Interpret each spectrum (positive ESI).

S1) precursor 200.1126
75.043 (24, C3H7O2+), 90.979 (17), 91.039 (100, C3H7O3+), 117.954 (13), 153.095 (5), 183.133 (11)
What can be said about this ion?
C6H18NO6+; most likely C6H14O6 as [M+NH4]+. No structure assigned. Observed at 4.8 min.
Candidates for C6H14O6 [M+NH4]+, with the chance of each: dimethoxymethylperoxy(dimethoxy)methane, COC(OC)OOC(OC)OC (0.13); COOCCOOCCOOC (in silico) (0.03); not listed (0.84)

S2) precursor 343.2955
163.073 (4), 240.231 (100, C15H30NO+), 241.238 (14), 343.296 (10, precursor)
Identity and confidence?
Composition C19H39N2O3+; not identified further. Class: Carboxylic acids and derivatives. Observed at 4.6 min.

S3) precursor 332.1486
149.060 (100, C9H9O2+), 185.030 (6), 233.082 (14, C13H13O4+ (loss of C5H9NO)), 237.221 (4), 255.203 (4), 286.029 (5), 305.129 (5)
Best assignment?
Composition C18H22NO5+; not identified further. Observed at 3.3 min.

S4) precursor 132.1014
86.096 (44, C5H12N+ (loss of CH2O2)), 114.085 (15), 121.968 (24), 132.102 (100, precursor)
Which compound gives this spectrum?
C6H14NO2+; most likely C6H13NO2 as [M+H]+. No structure assigned. Class: Carboxylic acids and derivatives. Observed at 9.1 min.
Candidates for C6H13NO2 [M+H]+, with the chance of each: Isoleucine, CCC(C)C(N)C(=O)O (0.26); Leucine, CC(C)CC(N)C(=O)O (0.04); not listed (0.70)

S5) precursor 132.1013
86.063 (13), 86.097 (51, C5H12N+ (loss of CH2O2)), 103.952 (18), 121.960 (18), 132.100 (100, precursor)
Annotation?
C6H14NO2+; most likely C6H13NO2 as [M+H]+. No structure assigned. Observed at 8.7 min.
Candidates for C6H13NO2 [M+H]+, with the chance of each: Leucine, CC(C)CC(N)C(=O)O (0.11); Isoleucine, CCC(C)C(N)C(=O)O (0.03); not listed (0.86)

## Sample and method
Acquired on: maXis
Run type: blank
Data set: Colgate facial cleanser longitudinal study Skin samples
Tags: Facial cleanser, skin, temporal
